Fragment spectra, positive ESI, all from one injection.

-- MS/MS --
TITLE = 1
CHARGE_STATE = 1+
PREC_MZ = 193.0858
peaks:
133.0647 100 [C9H9O+ (loss of C2H4O2)]; 147.0440 76 [C9H7O2+ (loss of C2H6O)]; 118.0412 67 [C8H6O+•]; 105.0696 61 [C8H9+ (loss of C3H4O3)]; 79.0540 56 [C6H7+]; 103.0540 55 [C8H7+ (loss of C3H6O3)]; 162.0675 44 [C10H10O2+•]; 91.0540 40 [C7H7+]; 150.0675 30 [C9H10O2+•]; 119.0490 28 [C8H7O+ (loss of C3H6O2)];
135.0440 26 [C8H7O2+ (loss of C3H6O)]; 134.0725 23 [C9H10O+•]; 115.0541 23 [C9H7+ (loss of C2H6O3)]; 90.0462 22 [C7H6+•]; 121.0646 19 [C8H9O+ (loss of C3H4O2)]; 95.0489 19 [C6H7O+ (loss of C5H6O2)]; 107.0490 17 [C7H7O+ (loss of C4H6O2)]; 161.0596 17 [C10H9O2+ (loss of CH4O)]
-> The ion is C11H13O3+. Possibly formed in the source. Eluted at 9.1 min.

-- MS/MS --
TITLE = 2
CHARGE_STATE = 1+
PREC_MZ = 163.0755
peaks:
105.0697 100 [C8H9+ (loss of C2H2O2)]; 79.0540 62 [C6H7+ (loss of C4H4O2)]; 107.0490 37 [C7H7O+ (loss of C3H4O)]; 116.9659 36; 103.0541 29 [C8H7+ (loss of C2H4O2)]; 91.0540 28 [C7H7+ (loss of C3H4O2)]; 95.0490 27 [C6H7O+ (loss of C4H4O)]; 135.0438 22 [C8H7O2+ (loss of C2H4)]; 80.9300 22; 98.9554 17;
80.9448 16; 55.0177 14 [C3H3O+]; 93.0698 13 [C7H9+ (loss of C3H2O2)]; 133.0644 12 [C9H9O+ (loss of CH2O)]; 115.0542 10 [C9H7+ (loss of CH4O2)]; 98.9410 9; 119.0852 8 [C9H11+ (loss of CO2)]; 77.0384 7 [C6H5+ (loss of C4H6O2)]
-> The ion is C10H11O2+. Eluted at 9.0 min.
Possible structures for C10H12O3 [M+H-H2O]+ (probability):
- 1-(3,4-Methylenedioxyphenyl)-propane-1-ol, CCC(O)c1ccc2c(c1)OCO2 (0.18)
- something else (0.82)

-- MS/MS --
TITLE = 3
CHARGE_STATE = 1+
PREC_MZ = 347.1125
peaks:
105.0334 100 [C7H5O+]; 123.0440 68 [C7H7O2+]; 95.0490 24 [C6H7O+]
-> The ion is C18H19O7+. Class: Benzene and substituted derivatives. Eluted at 9.3 min.
Possible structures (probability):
- CC(=O)OC1C=CC2OC2(COC(=O)c2ccccc2)C1OC(C)=O as [M+H]+ (0.13)
- CC(=O)OC1C=CC(O)C(O)(COC(=O)c2ccccc2)C1OC(C)=O as [M+H-H2O]+ (0.03)
- something else (0.84)

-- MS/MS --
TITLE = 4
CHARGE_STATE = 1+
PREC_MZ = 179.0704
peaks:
91.0540 100 [C7H7+ (loss of C3H4O3)]; 66.0462 51; 119.0490 50 [C8H7O+ (loss of C2H4O2)]; 95.0489 29 [C6H7O+ (loss of C4H4O2)]; 67.0540 22 [C5H7+]; 79.0540 20 [C6H7+]; 94.0411 16 [C6H6O+•]; 65.0384 15 [C5H5+]; 123.0439 15 [C7H7O2+ (loss of C3H4O)]; 147.0441 11 [C9H7O2+ (loss of CH4O)];
68.9969 10 [C3HO2+]; 108.0568 10; 55.0177 7 [C3H3O+]; 103.0540 7 [C8H7+ (loss of C2H4O3)]; 55.9343 6; 77.0384 6 [C6H5+]; 123.0803 6 [C8H11O+ (loss of C2O2)]; 110.0361 5
-> The ion is C10H11O3+. Possibly formed in the source. Eluted at 9.2 min.

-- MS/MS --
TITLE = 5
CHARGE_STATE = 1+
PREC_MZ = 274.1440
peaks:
135.0440 100 [C8H7O2+]; 201.0545 43 [C12H9O3+ from *C(=O)C=CC=Cc1ccc2c(c1)OCO2]; 115.0542 24 [C9H7+]; 143.0492 19 [C10H7O+]; 171.0441 14 [C11H7O2+]; 57.0699 9 [C4H9+ from *CC(C)C]; 173.0598 8 [C11H9O2+ from *C=CC=Cc1ccc2c(c1)OCO2]; 145.0648 7 [C10H9O+]; 117.0699 5 [C9H9+]; 159.0440 5 [C10H7O2+]
-> C16H19NO3, seen as [M+H]+. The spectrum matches Piperlonguminine, c1cc2c(cc1C=CC=CC(=O)NCC(C)C)OCO2 (MSI level 2). Compound class: Benzodioxoles. Eluted at 9.3 min.

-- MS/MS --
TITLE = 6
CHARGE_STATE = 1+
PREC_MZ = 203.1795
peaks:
105.0696 100 [C8H9+ (loss of C7H14)]; 95.0853 68 [C7H11+]; 147.1167 58 [C11H15+ (loss of C4H8)]; 119.0854 53 [C9H11+ (loss of C6H12)]; 81.0696 46 [C6H9+]; 91.0540 37 [C7H7+]; 67.0539 37 [C5H7+]; 109.1008 35 [C8H13+ (loss of C7H10)]; 133.1011 34 [C10H13+ (loss of C5H10)]; 107.0853 34 [C8H11+ (loss of C7H12)];
93.0697 30 [C7H9+]; 128.0617 27; 79.0540 22 [C6H7+]; 121.1008 19 [C9H13+ (loss of C6H10)]; 69.0697 19 [C5H9+]; 55.0541 18 [C4H7+]; 143.0853 17; 145.1013 12 [C11H13+ (loss of C4H10)]
-> The ion is C15H23+. Eluted at 9.1 min.

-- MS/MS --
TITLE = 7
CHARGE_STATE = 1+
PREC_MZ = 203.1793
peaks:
105.0696 100 [C8H9+ (loss of C7H14)]; 95.0853 74 [C7H11+]; 119.0854 68 [C9H11+ (loss of C6H12)]; 147.1168 52 [C11H15+ (loss of C4H8)]; 81.0696 48 [C6H9+]; 133.1010 44 [C10H13+ (loss of C5H10)]; 93.0696 31 [C7H9+]; 67.0540 28 [C5H7+]; 109.1010 26 [C8H13+ (loss of C7H10)]; 121.1011 25 [C9H13+ (loss of C6H10)];
91.0540 24 [C7H7+]; 55.0541 23 [C4H7+]; 107.0853 19 [C8H11+ (loss of C7H12)]; 69.0697 14 [C5H9+]; 79.0540 13 [C6H7+]; 161.1323 8 [C12H17+ (loss of C3H6)]; 57.0698 8 [C4H9+]; 131.0854 7 [C10H11+ (loss of C5H12)]
-> The ion is C15H23+. Eluted at 8.7 min.

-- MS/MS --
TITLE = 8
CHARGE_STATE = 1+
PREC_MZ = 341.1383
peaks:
137.0598 100 [C8H9O2+]; 165.0912 81 [C10H13O2+]; 147.0441 73 [C9H7O2+]; 163.0755 56 [C10H11O2+]; 165.0549 55 [C9H9O3+]; 133.0284 44 [C8H5O2+]; 133.0647 40 [C9H9O+]; 151.0755 36 [C9H11O2+]; 164.0804 35; 119.0491 32 [C8H7O+];
159.0806 31 [C11H11O+]; 177.0549 31 [C10H9O3+]; 107.0491 28 [C7H7O+]; 105.0697 27 [C8H9+]; 178.0622 24 [C10H10O3+•]; 123.0439 24 [C7H7O2+]; 287.0925 21; 153.0547 20 [C8H9O3+]
-> The ion is C20H21O5+. Eluted at 9.0 min.

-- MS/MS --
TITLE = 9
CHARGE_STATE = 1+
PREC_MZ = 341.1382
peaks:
147.0440 100 [C9H7O2+]; 300.0994 57 [C17H16O5+•]; 165.0547 36 [C9H9O3+]; 119.0491 36 [C8H7O+]; 163.0753 35 [C10H11O2+]; 159.0804 34 [C11H11O+]; 135.0440 32 [C8H7O2+]; 179.0704 27 [C10H11O3+]; 285.0761 25 [C16H13O5+ (loss of C4H8)]; 187.0755 25 [C12H11O2+];
178.0626 22; 149.0598 14 [C9H9O2+]; 191.0703 14; 133.0284 13 [C8H5O2+]; 161.0597 13 [C10H9O2+]; 267.0653 13 [C16H11O4+ (loss of C4H10O)]; 162.0676 13 [C10H10O2+•]; 131.0491 12
-> Tentative: Burchellin (C20H20O5, [M+H]+), C=CCC12C=C(OC)C(=O)C=C1OC(c1ccc3c(c1)OCO3)C2C, or a close isomer. Belongs to Phenylpropanoids and polyketides > 2-arylbenzofuran flavonoids. Eluted at 9.2 min.

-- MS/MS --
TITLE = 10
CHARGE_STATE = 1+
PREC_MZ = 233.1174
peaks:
177.0548 100 [C10H9O3+ (loss of C4H8)]; 121.0648 74 [C8H9O+]; 192.0781 65 [C11H12O3+•]; 149.0598 21 [C9H9O2+ (loss of C5H8O)]; 93.0699 10 [C7H9+]; 103.0542 10 [C8H7+]; 175.0755 7 [C11H11O2+ (loss of C3H6O)]; 158.0725 6; 202.0987 6; 203.0702 5 [C12H11O3+ (loss of C2H6)];
173.0961 5 [C12H13O+ (loss of C2H4O2)]; 159.0802 4 [C11H11O+ (loss of C3H6O2)]
-> The ion is C14H17O3+. Eluted at 9.1 min.

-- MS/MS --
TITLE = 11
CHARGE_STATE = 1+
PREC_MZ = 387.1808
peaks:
167.0704 100 [C9H11O3+]; 192.0781 83 [C11H12O3+•]; 181.0859 75 [C10H13O3+]; 218.0944 41; 202.0987 39 [C13H14O2+•]; 201.0911 34 [C13H13O2+]; 193.0861 34 [C11H13O3+]; 233.1177 34 [C14H17O3+]; 178.0626 32 [C10H10O3+•]; 161.0593 23 [C10H9O2+];
133.0646 23 [C9H9O+]; 165.0909 22 [C10H13O2+]; 177.0547 21 [C10H9O3+]; 173.0963 21 [C12H13O+]; 179.0706 19 [C10H11O3+]; 176.0836 16 [C11H12O2+•]; 145.0647 16 [C10H9O+]; 205.0858 15 [C12H13O3+]
-> The ion is C22H27O6+. Eluted at 9.4 min.

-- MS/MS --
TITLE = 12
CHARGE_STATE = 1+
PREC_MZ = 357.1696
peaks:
316.1303 100 [C18H20O5+•]; 133.0647 89 [C9H9O+]; 165.0910 81 [C10H13O2+]; 179.0704 65 [C10H11O3+]; 137.0597 57 [C8H9O2+]; 301.1071 56 [C17H17O5+ (loss of C4H8)]; 151.0754 54 [C9H11O2+]; 162.0674 54 [C10H10O2+•]; 193.0859 51 [C11H13O3+]; 269.0810 48 [C16H13O4+ (loss of C5H12O)];
161.0596 46 [C10H9O2+]; 167.0703 40 [C9H11O3+]; 192.0780 31 [C11H12O3+•]; 163.0753 25 [C10H11O2+]; 178.0625 24 [C10H10O3+•]; 135.0803 21 [C9H11O+]; 164.0831 20 [C10H12O2+•]; 273.1127 18 [C16H17O4+ (loss of C5H8O)]
-> The ion is C21H25O5+. Eluted at 8.8 min.

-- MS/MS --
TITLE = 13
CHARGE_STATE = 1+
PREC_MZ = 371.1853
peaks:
167.0702 100 [C9H11O3+]; 165.0910 43 [C10H13O2+]; 165.0547 14 [C9H9O3+]; 139.0752 10 [C8H11O2+]; 151.0752 9 [C9H11O2+]; 217.1227 8 [C14H17O2+]; 191.1066 7 [C12H15O2+]; 203.1066 6 [C13H15O2+]; 188.0831 5; 202.0990 4;
181.0860 4 [C10H13O3+]
-> The ion is C22H27O5+. Eluted at 9.3 min.

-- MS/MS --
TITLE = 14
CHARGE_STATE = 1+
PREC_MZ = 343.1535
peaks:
165.0909 100 [C10H13O2+]; 137.0596 65 [C8H9O2+]; 165.0548 44 [C9H9O3+]; 133.0283 31 [C8H5O2+]; 177.0547 25 [C10H9O3+]; 133.0647 23 [C9H9O+]; 105.0697 15 [C8H9+]; 153.0545 13 [C8H9O3+]; 147.0440 11 [C9H7O2+]; 287.0918 10 [C16H15O5+ (loss of C4H8)];
151.0753 8 [C9H11O2+]; 178.0625 8; 119.0490 7 [C8H7O+]; 302.1149 7; 159.0804 6 [C11H11O+]; 123.0439 6 [C7H7O2+]; 179.0704 6 [C10H11O3+]; 107.0490 5 [C7H7O+]
-> The ion is C20H23O5+. Eluted at 9.2 min.

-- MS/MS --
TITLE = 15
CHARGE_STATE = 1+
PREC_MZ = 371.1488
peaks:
165.0546 100 [C9H9O3+]; 135.0438 31 [C8H7O2+]; 151.0753 14 [C9H11O2+]; 165.0905 11 [C10H13O2+]; 111.0437 11 [C6H7O2+]; 167.0704 10 [C9H11O3+]; 101.0594 10 [C5H9O2+]; 149.0594 9 [C9H9O2+]; 129.0545 6 [C6H9O3+]; 280.8143 6;
161.0599 6 [C10H9O2+]; 137.0600 6 [C8H9O2+]; 75.0440 6 [C3H7O2+]; 179.0704 5 [C10H11O3+]; 181.0852 5 [C10H13O3+]; 149.0237 4 [C8H5O3+]; 187.0743 4 [C12H11O2+]; 152.0470 4
-> The ion is C21H23O6+. Eluted at 8.7 min.

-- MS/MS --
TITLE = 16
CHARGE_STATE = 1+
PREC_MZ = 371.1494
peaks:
165.0549 100 [C9H9O3+]; 135.0441 74 [C8H7O2+]; 165.0912 65 [C10H13O2+]; 167.0705 37 [C9H11O3+]; 151.0755 28 [C9H11O2+]; 189.0911 16 [C12H13O2+]; 217.1228 15 [C14H17O2+]; 202.0990 15 [C13H14O2+•]; 201.0911 12 [C13H13O2+]; 193.0860 12 [C11H13O3+];
161.0598 12 [C10H9O2+]; 149.0599 11 [C9H9O2+]; 192.0786 10 [C11H12O3+•]; 181.0860 10 [C10H13O3+]; 203.1065 9 [C13H15O2+]; 152.0469 9; 191.1067 8 [C12H15O2+]; 133.0650 8 [C9H9O+]
-> The ion is C21H23O6+. Eluted at 9.4 min.

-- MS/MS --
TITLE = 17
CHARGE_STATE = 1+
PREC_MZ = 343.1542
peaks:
137.0598 100 [C8H9O2+]; 123.0441 97 [C7H7O2+]; 167.0705 38 [C9H11O3+]; 179.0704 32 [C10H11O3+]; 302.1153 28 [C17H18O5+•]; 192.0781 28 [C11H12O3+•]; 218.0941 27 [C13H14O3+•]; 255.0654 26 [C15H11O4+ (loss of C5H12O)]; 165.0912 23 [C10H13O2+]; 193.0861 22 [C11H13O3+];
287.0920 22 [C16H15O5+ (loss of C4H8)]; 161.0598 22 [C10H9O2+]; 133.0648 21 [C9H9O+]; 181.0862 21 [C10H13O3+]; 131.0492 20 [C9H7O+]; 151.0754 19 [C9H11O2+]; 194.0939 19 [C11H14O3+•]; 202.0988 18 [C13H14O2+•]
-> The ion is C20H23O5+. Eluted at 8.5 min.

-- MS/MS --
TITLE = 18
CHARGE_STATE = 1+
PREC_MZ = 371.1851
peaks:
330.1453 100 [C19H22O5+•]; 315.1221 83 [C18H19O5+ (loss of C4H8)]; 165.0908 65 [C10H13O2+]; 151.0751 56 [C9H11O2+]; 162.0673 56 [C10H10O2+•]; 133.0646 52 [C9H9O+]; 283.0963 50 [C17H15O4+ (loss of C5H12O)]; 179.0700 46 [C10H11O3+]; 193.0856 40 [C11H13O3+]; 161.0595 40 [C10H9O2+];
192.0778 36 [C11H12O3+•]; 167.0701 32 [C9H11O3+]; 178.0623 29 [C10H10O3+•]; 176.0831 28 [C11H12O2+•]; 287.1278 28 [C17H19O4+ (loss of C5H8O)]; 218.0936 26 [C13H14O3+•]; 163.0752 19 [C10H11O2+]; 255.1014 15 [C16H15O3+]
-> The ion is C22H27O5+. Eluted at 9.1 min.

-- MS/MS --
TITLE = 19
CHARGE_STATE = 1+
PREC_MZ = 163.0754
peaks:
105.0703 100 [C8H9+ (loss of C2H2O2)]; 135.0448 35 [C8H7O2+ (loss of C2H4)]; 79.0545 35 [C6H7+ (loss of C4H4O2)]; 103.0547 20 [C8H7+ (loss of C2H4O2)]; 133.0655 17 [C9H9O+ (loss of CH2O)]; 95.0495 11 [C6H7O+ (loss of C4H4O)]; 55.0181 7 [C3H3O+]; 77.0389 7 [C6H5+ (loss of C4H6O2)]
-> The ion is C10H11O2+. Eluted at 8.6 min.
Possible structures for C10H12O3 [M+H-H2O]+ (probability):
- 1-(3,4-Methylenedioxyphenyl)-propane-1-ol, CCC(O)c1ccc2c(c1)OCO2 (0.18)
- something else (0.82)

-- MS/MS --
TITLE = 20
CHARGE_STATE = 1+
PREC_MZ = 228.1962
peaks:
95.0854 100 [C7H11+]; 67.0540 65 [C5H7+]; 81.0697 60 [C6H9+]; 55.0541 59 [C4H7+]; 109.1011 32 [C8H13+]; 83.0853 19 [C6H11+]; 69.0697 18 [C5H9+]; 55.9343 14; 93.0698 11 [C7H9+]; 79.0541 9 [C6H7+];
91.0541 7 [C7H7+]; 97.1010 6 [C7H13+]; 57.0698 5 [C4H9+]; 90.9475 5; 119.0855 5 [C9H11+]; 133.1013 4 [C10H13+ (loss of C3H13NO2)]
-> The ion is C13H26NO2+. Eluted at 8.4 min.

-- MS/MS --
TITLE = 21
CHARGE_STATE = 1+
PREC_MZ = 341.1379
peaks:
163.0753 100 [C10H11O2+]; 165.0546 41 [C9H9O3+]; 133.0284 31 [C8H5O2+]; 137.0597 26 [C8H9O2+]; 135.0440 25 [C8H7O2+]; 133.0647 20 [C9H9O+]; 177.0548 18 [C10H9O3+]; 105.0697 13 [C8H9+]; 153.0546 8 [C8H9O3+]
-> The ion is C20H21O5+. Eluted at 9.0 min.
Possible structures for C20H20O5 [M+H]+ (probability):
- Futoenone, COC1=CC23CC(CC(c4ccc5c(c4)OCO5)C2C)OC3=CC1=O (0.06)
- Burchellin, C=CCC12C=C(OC)C(=O)C=C1OC(c1ccc3c(c1)OCO3)C2C (0.04)
- C=CCC12C(=O)C=C(OC)C(=O)C1C(c1ccc3c(c1)OCO3)C2C (0.03)
- something else (0.87)

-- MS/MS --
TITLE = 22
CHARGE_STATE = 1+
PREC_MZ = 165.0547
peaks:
95.0489 100 [C6H7O+ (loss of C3H2O2)]; 123.0439 69 [C7H7O2+ (loss of C2H2O)]; 133.0284 18 [C8H5O2+ (loss of CH4O)]; 67.0540 17 [C5H7+ (loss of C4H2O3)]; 77.0383 12 [C6H5+ (loss of C3H4O3)]; 137.0596 10 [C8H9O2+ (loss of CO)]; 79.0539 7 [C6H7+ (loss of C3H2O3)]; 105.0334 7 [C7H5O+ (loss of C2H4O2)]; 105.0698 6; 91.0542 4 [C7H7+ (loss of C2H2O3)]
-> The ion is C9H9O3+. Eluted at 8.9 min.

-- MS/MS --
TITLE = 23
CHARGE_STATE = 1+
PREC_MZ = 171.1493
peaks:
72.0442 100 [C3H6NO+ (loss of C6H13N)]; 55.0541 51 [C4H7+]; 53.9390 48; 100.1120 23 [C6H14N+ (loss of C3H5NO)]; 89.0707 23 [C3H9N2O+ (loss of C6H10)]; 83.0854 21 [C6H11+ (loss of C3H8N2O)]; 78.9968 18; 113.1071 16 [C6H13N2+ (loss of C3H6O)]; 88.9522 15; 98.9613 15;
72.0807 11 [C4H10N+ (loss of C5H9NO)]; 97.0076 9; 116.9723 8; 70.9415 8; 57.0699 8 [C4H9+]; 57.9347 6; 128.0619 6; 75.9454 5
-> Likely formula C9H18N2O ([M+H]+, ion C9H19N2O+). Eluted at 9.2 min.
Possible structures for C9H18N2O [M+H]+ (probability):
- 3-Cyclohexyl-1,1-dimethylurea, CN(C)C(=O)NC1CCCCC1 (0.31)
- something else (0.69)

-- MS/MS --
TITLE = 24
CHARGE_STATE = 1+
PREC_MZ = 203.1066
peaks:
105.0696 100 [C8H9+ (loss of C5H6O2)]; 119.0853 55 [C9H11+ (loss of C4H4O2)]; 95.0853 38 [C7H11+]; 147.1167 32 [C11H15+ (loss of C2O2)]; 81.0696 29 [C6H9+]; 133.1010 26 [C10H13+ (loss of C3H2O2)]; 109.1009 24; 91.0540 21 [C7H7+]; 143.0855 20 [C11H11+ (loss of C2H4O2)]; 55.0541 20 [C4H7+];
67.0540 19 [C5H7+]; 128.0619 19 [C10H8+•]; 69.0696 18 [C5H9+]; 93.0696 15 [C7H9+]; 107.0854 13 [C8H11+ (loss of C5H4O2)]; 121.1010 12 [C9H13+ (loss of C4H2O2)]; 79.0540 10 [C6H7+]; 161.1321 9
-> The ion is C13H15O2+. Eluted at 9.1 min.

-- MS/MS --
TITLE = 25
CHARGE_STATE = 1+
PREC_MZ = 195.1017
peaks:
57.0697 100 [C4H9+]; 139.0390 48 [C7H7O3+ (loss of C4H8)]; 111.0439 28 [C6H7O2+ (loss of C5H8O)]; 154.0624 24 [C8H10O3+•]; 71.9400 5; 105.0697 4 [C8H9+ (loss of C3H6O3)]
-> Likely formula C11H14O3 ([M+H]+, ion C11H15O3+). Eluted at 8.6 min.

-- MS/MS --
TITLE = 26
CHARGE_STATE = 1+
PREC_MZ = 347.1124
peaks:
105.0340 100 [C7H5O+]; 123.0447 94 [C7H7O2+]; 95.0496 33 [C6H7O+]
-> The ion is C18H19O7+. Class: Benzene and substituted derivatives. Eluted at 8.9 min.
Possible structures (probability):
- CC(=O)OC1C=CC2OC2(COC(=O)c2ccccc2)C1OC(C)=O as [M+H]+ (0.13)
- CC(=O)OC1C=CC(O)C(O)(COC(=O)c2ccccc2)C1OC(C)=O as [M+H-H2O]+ (0.03)
- something else (0.84)

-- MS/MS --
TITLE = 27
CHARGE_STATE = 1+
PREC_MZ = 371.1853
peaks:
167.0703 100 [C9H11O3+]; 151.0752 26 [C9H11O2+]; 217.1227 25 [C14H17O2+]; 179.0704 9 [C10H11O3+]; 165.0909 9 [C10H13O2+]; 202.0988 8; 205.1226 8 [C13H17O2+]; 188.0833 8; 139.0752 7 [C8H11O2+]; 207.1019 7 [C12H15O3+];
186.1042 5; 189.0909 5 [C12H13O2+]; 203.1068 5 [C13H15O2+]; 101.0594 4 [C5H9O2+]; 111.0437 4 [C6H7O2+]
-> The ion is C22H27O5+. Eluted at 8.9 min.

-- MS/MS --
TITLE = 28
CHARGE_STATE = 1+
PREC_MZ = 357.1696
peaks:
137.0598 100 [C8H9O2+]; 316.1315 79; 133.0648 79 [C9H9O+]; 165.0912 65 [C10H13O2+]; 151.0754 58 [C9H11O2+]; 162.0676 57 [C10H10O2+•]; 167.0705 56 [C9H11O3+]; 179.0706 55 [C10H11O3+]; 301.1082 49; 161.0600 48 [C10H9O2+];
193.0862 48 [C11H13O3+]; 269.0818 39; 192.0782 36 [C11H12O3+•]; 178.0626 29 [C10H10O3+•]; 218.0945 26; 151.0390 22 [C8H7O3+]; 149.0600 21 [C9H9O2+]; 165.0550 19 [C9H9O3+]
-> Likely formula C21H24O5 ([M+H]+, ion C21H25O5+). Eluted at 8.8 min.

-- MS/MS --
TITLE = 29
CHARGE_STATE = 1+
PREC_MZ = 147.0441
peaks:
91.0541 100 [C7H7+ (loss of C2O2)]; 64.9271 56; 119.0492 30 [C8H7O+ (loss of CO)]; 65.0385 22 [C5H5+ (loss of C4H2O2)]; 68.9969 17 [C3HO2+ (loss of C6H6)]; 147.0442 9 [C9H7O2+ (precursor)]; 105.9537 7; 79.0540 4
-> The ion is C9H7O2+. Eluted at 9.2 min.

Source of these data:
Sample origin: Piper
MS platform: Orbitrap ID-X
Study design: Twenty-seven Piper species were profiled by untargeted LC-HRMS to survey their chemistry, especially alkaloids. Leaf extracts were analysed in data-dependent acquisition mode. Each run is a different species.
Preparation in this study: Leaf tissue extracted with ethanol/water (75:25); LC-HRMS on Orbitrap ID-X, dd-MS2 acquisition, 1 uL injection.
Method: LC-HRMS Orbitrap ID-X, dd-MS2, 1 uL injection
Material: leaf
Extract: ethanol/water 75:25
Dataset: Piper Plants LC-HRMS Screening
Tags: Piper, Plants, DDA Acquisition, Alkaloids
